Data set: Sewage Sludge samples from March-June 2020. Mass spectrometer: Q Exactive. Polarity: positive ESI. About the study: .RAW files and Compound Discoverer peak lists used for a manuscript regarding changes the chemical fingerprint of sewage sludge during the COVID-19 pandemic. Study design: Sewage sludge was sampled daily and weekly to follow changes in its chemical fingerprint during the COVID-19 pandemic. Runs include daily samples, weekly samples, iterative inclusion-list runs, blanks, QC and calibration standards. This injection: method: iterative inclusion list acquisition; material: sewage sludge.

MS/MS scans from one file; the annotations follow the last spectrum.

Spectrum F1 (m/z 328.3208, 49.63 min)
	(51.0724,3)
	(57.0708,9) <C4H9+>
	(58.0662,23) <C3H8N+>
	(58.0844,3)
	(60.9808,3)
	(84.8831,4)
	(92.0126,5)
	(94.9226,4)
	(104.0709,23) <C4H10NO2+>
	(328.3208,100) <precursor>
Spectrum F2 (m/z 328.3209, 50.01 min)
	(58.0660,18) <C3H8N+>
	(75.9171,9)
	(92.0113,9)
	(99.9402,6)
	(104.0712,23) <C4H10NO2+>
	(178.0441,7)
	(203.2391,7)
	(328.3207,100) <precursor>
Spectrum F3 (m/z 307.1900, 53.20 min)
	(57.0709,10) <C4H9+>
	(71.0864,16) <C5H11+>
	(85.1018,8) <C6H13+>
	(92.0097,13)
	(149.0233,100) <C8H5O3+ (C10H22O lost)>
Spectrum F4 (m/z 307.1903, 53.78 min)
	(50.9412,5)
	(57.0708,17) <C4H9+>
	(64.9806,5)
	(68.0792,6)
	(71.0863,11) <C5H11+>
	(85.0971,6)
	(85.1020,9) <C6H13+>
	(149.0236,100) <C8H5O3+ (C10H22O lost)>
	(253.8615,7)
Spectrum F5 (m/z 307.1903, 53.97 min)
	(57.0708,11) <C4H9+>
	(71.0863,11) <C5H11+>
	(85.1019,8) <C6H13+>
	(106.8555,4)
	(129.0525,5)
	(135.1626,5)
	(149.0236,100) <C8H5O3+ (C10H22O lost)>
	(167.0344,5) <C8H7O4+ (C10H20 lost)>

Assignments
F1 (328.3208): Composition C20H42NO2+; not identified further. Class: Carboxylic acids and derivatives.
F2 (328.3209): Composition C20H42NO2+; not identified further. Estimated probability 0.99.
Structure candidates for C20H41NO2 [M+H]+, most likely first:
N,N-Dimethylsphingosine, CCCCCCCCCCCCCC=CC(O)C(CO)N(C)C (0.08)
2-[[(2R)-hexadecan-2-yl]amino]butanoic acid, CCCCCCCCCCCCCCC(C)NC(CC)C(=O)O (0.04)
none of these (0.88)
F3 (307.1900): C18H27O4+; most likely C18H26O4 as [M+H]+. No structure assigned.
F4 (307.1903): C18H27O4+; most likely C18H26O4 as [M+H]+. No structure assigned. Class: Benzene and substituted derivatives. Estimated probability 0.97.
F5 (307.1903): C18H27O4+; most likely C18H26O4 as [M+H]+. No structure assigned.
